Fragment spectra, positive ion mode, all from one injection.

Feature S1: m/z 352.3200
335.2936, 100% C22H39O2+
142.1595, 64% C9H20N+
210.1850, 46% C13H24NO+
352.3186, 45% C22H42NO2+ (precursor)
95.0852, 33% C7H11+
317.2798, 29%
109.1001, 25% C8H13+
224.2003, 21% C14H26NO+
81.0699, 20% C6H9+
175.1467, 20% C13H19+
123.1159, 18% C9H15+
212.1991, 14%
336.2991, 13%
97.0995, 13%
135.1179, 13% C10H15+
334.3064, 13%
177.1631, 13% C13H21+
156.1749, 11% C10H22N+
121.0992, 11%
196.1695, 11% C12H22NO+
128.1418, 11%
165.1614, 10%
ID: Composition C22H42NO2+; not identified further. tR 561 s.

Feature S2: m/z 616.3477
353.1730, 100% C22H25O4+
293.1523, 88% C20H21O2+
311.1621, 70% C20H23O3+
371.1837, 19% C22H27O5+
151.1100, 17%
354.1758, 16%
275.1429, 14% C20H19O+
431.2054, 11% C24H31O7+
294.1567, 11%
312.1635, 9%
265.1595, 8% C19H21O+
350.1092, 8%
283.1657, 5%
335.1683, 4% C15H27O8+
195.1171, 3%
353.2365, 3%
325.1778, 3%
95.0480, 3%
247.1524, 3%
223.1098, 3%
169.0992, 3%
159.0769, 3%
ID: Likely formula C34H46O9 ([M+NH4]+, ion C34H50NO9+). Class: Prenol lipids. tR 570 s.

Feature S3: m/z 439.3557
439.3561, 100% C30H47O2+ (precursor)
421.3459, 36% C30H45O+
109.1007, 11% C8H13+
187.1458, 9%
381.3164, 9% C27H41O+
365.2854, 8% C26H37O+
175.1470, 8% C13H19+
422.3482, 7%
189.1630, 7% C14H21+
215.1792, 7% C16H23+
403.3323, 7%
161.1312, 6% C12H17+
163.1470, 6% C12H19+
149.1357, 6%
95.0848, 6% C7H11+
201.1637, 5% C15H21+
135.1154, 5%
121.1012, 5% C9H13+
107.0837, 5%
159.1177, 5% C12H15+
217.1950, 5% C16H25+
239.1488, 4%
ID: Composition C30H47O2+; not identified further. tR 515 s.

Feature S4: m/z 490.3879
455.3503, 100% C30H47O3+
473.3632, 45% C30H49O4+
456.3537, 24%
437.3413, 12% C30H45O2+
474.3613, 11% C29H48NO4+
421.3428, 5%
203.1776, 3%
193.1579, 3%
173.1313, 3%
199.1548, 3%
201.1643, 2%
121.1024, 2%
438.3499, 2%
439.3565, 2%
147.1177, 2%
175.1501, 2%
125.0982, 2%
472.3488, 2%
161.1329, 2%
93.0710, 2%
119.0845, 2%
157.1025, 2%
ID: Composition C30H52NO4+; not identified further. tR 462 s.

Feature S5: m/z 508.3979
135.1166, 100% C10H15+
109.1006, 89% C8H13+
145.1005, 76% C11H13+
314.1809, 73%
147.1158, 72% C11H15+
107.0841, 71%
439.3549, 55%
159.1166, 55% C12H15+
119.0854, 54% C9H11+
95.0855, 54% C7H11+
161.1311, 53%
173.1330, 49% C13H17+
133.1004, 49% C10H13+
121.0990, 45%
93.0694, 44% C7H9+
263.1411, 42% C19H19O+
123.1159, 42% C9H15+
105.0707, 42% C8H9+
157.1008, 41% C12H13+
149.1323, 39% C11H17+
175.1484, 39% C13H19+
203.1799, 34% C15H23+
ID: Likely formula C30H50O5 ([M+NH4]+, ion C30H54NO5+). tR 514 s.

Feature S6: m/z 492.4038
135.1163, 100% C10H15+
423.3619, 93%
109.1003, 85% C8H13+
175.1464, 68%
107.0849, 68% C8H11+
149.1318, 64% C11H17+
95.0860, 55% C7H11+
133.0995, 53%
147.1151, 53%
123.1152, 52%
159.1146, 51%
177.1618, 47%
161.1313, 44% C12H17+
201.1607, 44%
121.1007, 44% C9H13+
137.1339, 41%
163.1481, 40% C12H19+
203.1777, 40%
145.1003, 39% C11H13+
189.1631, 38% C14H21+
125.0959, 35% C8H13O+
405.3488, 34%
ID: Likely formula C30H50O4 ([M+NH4]+, ion C30H54NO4+). tR 566 s.

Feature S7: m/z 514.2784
437.2329, 100% C27H33O5+
315.1961, 44% C20H27O3+
297.1833, 21% C20H25O2+
438.2329, 19%
269.1868, 9%
191.1062, 9% C12H15O2+
287.2014, 9% C19H27O2+
105.0335, 7% C7H5O+
279.1749, 6% C20H23O+
201.0917, 6% C13H13O2+
316.2013, 6%
219.1013, 5% C13H15O3+
259.1355, 4%
409.2363, 4% C26H33O4+
123.0801, 4%
121.1006, 3%
273.1870, 3%
391.2316, 2%
215.1389, 2%
107.0847, 2%
173.0980, 2%
241.1228, 2%
ID: Likely formula C29H36O7 ([M+NH4]+, ion C29H40NO7+). tR 417 s.

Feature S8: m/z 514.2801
315.1940, 100% C20H27O3+
437.2299, 79% C27H33O5+
297.1844, 51% C20H25O2+
479.2407, 30% C29H35O6+
105.0330, 26% C7H5O+
269.1890, 16% C19H25O+
125.0584, 12% C7H9O2+
438.2379, 12% C27H34O5+•
173.0984, 11%
316.2009, 11% C20H28O3+•
107.0487, 10% C7H7O+
201.0922, 10% C13H13O2+
480.2462, 9%
287.2013, 8% C19H27O2+
279.1726, 8% C20H23O+
497.2491, 7%
151.0739, 7%
298.1851, 7%
419.2218, 6% C27H31O4+
207.1381, 6% C13H19O2+
479.2899, 5%
251.1762, 5%
ID: Likely formula C29H36O7 ([M+NH4]+, ion C29H40NO7+). tR 392 s.

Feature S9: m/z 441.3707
441.3690, 100% C30H49O2+ (precursor)
423.3593, 76% C30H47O+
109.1004, 37% C8H13+
217.1921, 30%
203.1776, 19%
189.1616, 19%
205.1576, 18% C14H21O+
177.1626, 16% C13H21+
424.3694, 15% C30H48O+•
135.1154, 15%
163.1466, 14%
175.1471, 14% C13H19+
121.0999, 13% C9H13+
95.0843, 13% C7H11+
187.1478, 13% C14H19+
201.1633, 12% C15H21+
191.1815, 12%
147.1156, 11% C11H15+
145.1012, 11% C11H13+
125.0948, 10%
107.0856, 10% C8H11+
219.1720, 10%
ID: Composition C30H49O2+; not identified further. Class: Prenol lipids. tR 535 s.

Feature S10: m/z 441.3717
441.3713, 100% C30H49O2+ (precursor)
423.3608, 64% C30H47O+
109.0999, 36% C8H13+
189.1630, 30% C14H21+
217.1952, 25% C16H25+
205.1593, 20% C14H21O+
203.1764, 18%
424.3632, 17%
315.2644, 16%
177.1643, 11% C13H21+
329.2809, 10%
405.3519, 10% C30H45+
149.1318, 10% C11H17+
313.2496, 9%
175.1454, 9%
147.1134, 9%
221.1876, 8%
121.1027, 8%
135.1174, 8% C10H15+
125.0967, 8% C8H13O+
133.0995, 7%
191.1772, 7%
ID: Composition C30H49O2+; not identified further. tR 501 s.

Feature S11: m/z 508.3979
133.1021, 100% C10H13+
135.1174, 98% C10H15+
107.0845, 89% C8H11+
109.1018, 82% C8H13+
439.3533, 80%
159.1164, 80% C12H15+
161.1315, 78% C12H17+
147.1191, 69%
173.1342, 67%
125.0957, 66% C8H13O+
143.1070, 63% C8H15O2+
95.0845, 58% C7H11+
175.1484, 52% C13H19+
105.0701, 48% C8H9+
473.3606, 47% C30H49O4+
213.1673, 44%
157.0995, 44%
151.1101, 43%
199.1469, 41% C15H19+
163.1496, 40%
203.1826, 40%
185.1315, 40% C14H17+
ID: Likely formula C30H50O5 ([M+NH4]+, ion C30H54NO5+). tR 464 s.

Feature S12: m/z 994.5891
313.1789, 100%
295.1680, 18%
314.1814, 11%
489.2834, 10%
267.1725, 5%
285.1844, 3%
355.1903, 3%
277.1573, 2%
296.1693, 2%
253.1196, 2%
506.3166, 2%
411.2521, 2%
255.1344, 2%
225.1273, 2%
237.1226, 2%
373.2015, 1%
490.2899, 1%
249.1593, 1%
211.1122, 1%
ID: No confident match or formula. tR 508 s.

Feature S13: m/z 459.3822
423.3593, 100% C30H47O+
441.3716, 64% C30H49O2+
459.3808, 39% C30H51O3+ (precursor)
233.1887, 22% C16H25O+
424.3637, 19%
251.1993, 18% C16H27O2+
442.3739, 18%
201.1617, 14%
149.1318, 13% C11H17+
203.1782, 13% C15H23+
405.3507, 10% C30H45+
121.1012, 8% C9H13+
167.1421, 8% C11H19O+
227.1760, 8%
215.1777, 7% C16H23+
109.1017, 7% C8H13+
269.2266, 7% C20H29+
135.1167, 7% C10H15+
287.2357, 6% C20H31O+
107.0859, 6% C8H11+
123.1169, 6% C9H15+
177.1643, 6% C13H21+
ID: Likely formula C30H50O3 ([M+H]+, ion C30H51O3+). tR 583 s.

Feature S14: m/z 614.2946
475.2313, 100% C26H35O8+
295.1668, 70%
313.1788, 63% C20H25O3+
267.1717, 63%
249.1116, 59% C14H17O4+
285.1840, 39% C19H25O2+
355.1862, 34%
189.0915, 33% C12H13O2+
415.2083, 29% C24H31O6+
309.1338, 27% C16H21O6+
105.0331, 27% C7H5O+
171.0802, 21% C12H11O+
161.0966, 19% C11H13O+
123.0805, 18% C8H11O+
373.2003, 17% C22H29O5+
345.2004, 16%
199.0751, 15% C13H11O2+
476.2341, 15%
327.1928, 15% C21H27O3+
231.1032, 14% C14H15O3+
225.1261, 13% C16H17O+
197.1295, 13%
ID: Composition C33H44NO10+; not identified further. tR 354 s.

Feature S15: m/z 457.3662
439.3547, 100% C30H47O2+
427.3557, 87% C29H47O2+
457.3639, 67% C30H49O3+ (precursor)
203.1793, 44% C15H23+
177.1617, 35%
189.1640, 30% C14H21+
440.3607, 26%
191.1766, 24%
175.1463, 22%
109.1006, 20% C8H13+
249.1850, 20% C16H25O2+
201.1631, 19% C15H21+
187.1473, 19% C14H19+
219.1736, 19% C15H23O+
428.3607, 18%
421.3448, 17% C30H45O+
215.1760, 17%
163.1469, 17% C12H19+
149.1335, 15% C11H17+
123.1174, 12% C9H15+
95.0846, 11% C7H11+
223.1692, 11% C14H23O2+
ID: Composition C30H49O3+; not identified further. tR 511 s.

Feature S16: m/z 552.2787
415.2101, 100% C24H31O6+
295.1689, 35% C20H23O2+
313.1785, 25% C20H25O3+
249.1114, 23% C14H17O4+
355.1859, 22%
267.1719, 21%
416.2119, 20%
285.1837, 13% C19H25O2+
199.0746, 10% C13H11O2+
433.2244, 10%
373.2031, 8%
189.0892, 7%
123.0773, 7%
171.0798, 7% C12H11O+
475.2362, 7% C26H35O8+
147.0794, 6% C10H11O+
345.2058, 5% C21H29O4+
331.1859, 5%
217.0843, 4% C13H13O3+
149.0938, 4%
145.0977, 4%
277.1581, 4% C20H21O+
ID: Composition C28H42NO10+; not identified further. tR 311 s.

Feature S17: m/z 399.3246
399.3254, 100% C27H43O2+ (precursor)
381.3139, 56% C27H41O+
135.1166, 25% C10H15+
161.1309, 20%
147.1164, 19% C11H15+
173.1311, 19% C13H17+
175.1476, 19% C13H19+
121.1005, 18% C9H13+
201.1624, 17% C15H21+
145.0999, 17% C11H13+
81.0691, 14% C6H9+
109.1006, 14% C8H13+
363.3006, 14%
187.1480, 13% C14H19+
159.1147, 13%
203.1790, 12% C15H23+
107.0839, 12%
227.1777, 12% C17H23+
93.0702, 11% C7H9+
191.1393, 11%
382.3157, 11%
133.0992, 10%
ID: Composition C27H43O2+; not identified further. tR 553 s.
Candidates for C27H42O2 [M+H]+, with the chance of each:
- 0.07 CC1(C)C(=O)CCC2(C)C1CCC1(C)C2CCC2C3CCCC3(C=O)CCC21C
- 0.03 CC1(C)CCC23CCC4(C)C(CCC5C6(C)CCC(=O)C6CCC54C)C2C1OC3
- 0.90 something else

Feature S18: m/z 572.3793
107.0857, 100% C8H11+
131.0849, 77% C10H11+
133.1008, 77% C10H13+
105.0693, 77% C8H9+
159.1166, 71% C12H15+
145.1005, 69% C11H13+
119.0851, 66% C9H11+
93.0700, 61% C7H9+
125.0960, 57% C8H13O+
95.0854, 56% C7H11+
109.1008, 52% C8H13+
147.1158, 51% C11H15+
143.0856, 50% C11H11+
121.1000, 48% C9H13+
81.0698, 47% C6H9+
157.1000, 47% C12H13+
135.1158, 44% C10H15+
91.0538, 41% C7H7+
171.1164, 39% C13H15+
95.0485, 37%
173.1314, 37% C13H17+
149.0954, 36% C10H13O+
ID: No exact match. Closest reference: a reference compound, C=C1C(OC2OC(CO)C(O)C(O)C2O)CC2C(C)(C)C(O)CCC2(C)C1CCC(C)=CCO ([M+NH4]+ 502.3374), shifted by +70.0419 (+C4H6O). Ion C30H54NO9+, neutral C30H50O9. The formula is firmer than the structure. tR 240 s.

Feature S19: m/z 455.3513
455.3489, 100% C30H47O3+ (precursor)
437.3398, 32% C30H45O2+
109.1003, 8% C8H13+
438.3370, 7%
177.1639, 7% C13H21+
203.1786, 5% C15H23+
409.3431, 4%
95.0867, 4% C7H11+
159.1143, 4%
123.1169, 3% C9H15+
163.1471, 3% C12H19+
133.1010, 3% C10H13+
107.0846, 3% C8H11+
201.1630, 3% C15H21+
249.1503, 3% C15H21O3+
205.1943, 3% C15H25+
427.3586, 3% C29H47O2+
121.0997, 3%
207.1348, 3%
419.3322, 2% C30H43O+
175.1458, 2%
161.1305, 2%
ID: Composition C30H47O3+; not identified further. tR 652 s.

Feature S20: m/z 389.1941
311.1636, 100% C20H23O3+
329.1722, 67% C20H25O4+
293.1516, 37% C20H21O2+
267.1362, 20% C18H19O2+
389.1944, 19% C22H29O6+ (precursor)
265.1587, 14% C19H21O+
283.1685, 14% C19H23O2+
312.1670, 12%
211.1126, 9% C15H15O+
330.1758, 8%
353.1725, 8% C22H25O4+
269.1147, 7%
209.0966, 7% C15H13O+
275.1396, 6%
223.1134, 6% C16H15O+
241.1194, 6%
245.1174, 5% C15H17O3+
251.1380, 5%
187.1108, 5% C13H15O+
269.2204, 5%
371.1878, 4% C22H27O5+
347.1850, 4% C20H27O5+
ID: Likely formula C22H28O6 ([M+H]+, ion C22H29O6+). Class: Prenol lipids. tR 475 s.

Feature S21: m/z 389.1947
311.1626, 100% C20H23O3+
329.1729, 60% C20H25O4+
293.1521, 33% C20H21O2+
265.1572, 19% C19H21O+
267.1393, 19% C18H19O2+
389.1954, 18% C22H29O6+ (precursor)
312.1663, 18%
283.1697, 17% C19H23O2+
330.1772, 12%
269.1158, 8% C17H17O3+
211.1129, 8% C15H15O+
245.1167, 7% C15H17O3+
275.1428, 7% C20H19O+
371.1819, 6%
353.1726, 6% C22H25O4+
187.1114, 6% C13H15O+
251.1419, 5% C18H19O+
241.1239, 5% C16H17O2+
235.1421, 5%
268.1430, 5%
294.1565, 5%
239.1083, 5% C16H15O2+
ID: Likely formula C22H28O6 ([M+H]+, ion C22H29O6+). Class: Prenol lipids. tR 425 s.

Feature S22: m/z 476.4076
441.3703, 100% C30H49O2+
423.3594, 55% C30H47O+
459.3823, 27% C30H51O3+
442.3719, 18%
233.1866, 16%
476.4058, 15% C30H54NO3+ (precursor)
109.0999, 14% C8H13+
201.1636, 12% C15H21+
189.1635, 12% C14H21+
191.1787, 11% C14H23+
187.1458, 11%
135.1166, 11% C10H15+
424.3636, 10%
123.1156, 10% C9H15+
203.1796, 10% C15H23+
163.1489, 10% C12H19+
219.1720, 10%
177.1621, 9%
161.1298, 9%
175.1476, 9% C13H19+
159.1153, 8%
121.1007, 8% C9H13+
ID: Likely formula C30H50O3 ([M+NH4]+, ion C30H54NO3+). tR 615 s.

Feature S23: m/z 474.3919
439.3555, 100% C30H47O2+
427.3552, 86% C29H47O2+
457.3635, 55%
177.1632, 39% C13H21+
203.1774, 27%
201.1651, 26% C15H21+
249.1848, 23% C16H25O2+
189.1618, 22%
440.3561, 21%
191.1787, 19% C14H23+
428.3588, 18%
235.1680, 16% C15H23O2+
458.3680, 15%
223.1705, 14% C14H23O2+
219.1710, 14%
109.0994, 14%
163.1475, 13% C12H19+
237.1855, 13% C15H25O2+
187.1499, 12%
181.1219, 11% C11H17O2+
195.1374, 11% C12H19O2+
217.1954, 11% C16H25+
ID: Likely formula C30H48O3 ([M+NH4]+, ion C30H52NO3+). tR 509 s.

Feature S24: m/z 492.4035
475.3755, 100% C30H51O4+
457.3664, 83% C30H49O3+
109.0999, 43% C8H13+
423.3539, 37%
135.1168, 28% C10H15+
147.1155, 26%
149.1306, 24%
107.0852, 24% C8H11+
411.3563, 21%
145.1009, 20% C11H13+
119.0848, 20% C9H11+
121.0999, 20% C9H13+
441.3692, 20%
476.3770, 20%
133.1002, 19% C10H13+
95.0849, 19% C7H11+
161.1318, 19% C12H17+
203.1774, 18%
201.1649, 18% C15H21+
173.1315, 17% C13H17+
175.1460, 17%
439.3546, 16% C30H47O2+
ID: Tentative composition C30H54NO4+. tR 644 s.

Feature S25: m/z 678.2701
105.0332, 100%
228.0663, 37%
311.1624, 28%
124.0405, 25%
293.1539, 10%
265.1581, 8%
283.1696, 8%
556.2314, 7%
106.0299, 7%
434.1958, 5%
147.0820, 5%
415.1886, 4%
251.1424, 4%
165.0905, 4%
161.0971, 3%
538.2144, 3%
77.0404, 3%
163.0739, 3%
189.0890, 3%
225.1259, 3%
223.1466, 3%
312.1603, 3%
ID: Not annotated. tR 496 s.

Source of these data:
Sample origin: Euphorbia cyparissias
MS platform: Maxis II q-TOF
Preparation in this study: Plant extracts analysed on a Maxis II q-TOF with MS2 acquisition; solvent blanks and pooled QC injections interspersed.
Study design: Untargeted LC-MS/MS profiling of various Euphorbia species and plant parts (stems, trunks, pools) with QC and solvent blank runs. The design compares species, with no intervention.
Project: Various plant parts
Keywords: Euphorbia, LC-MS
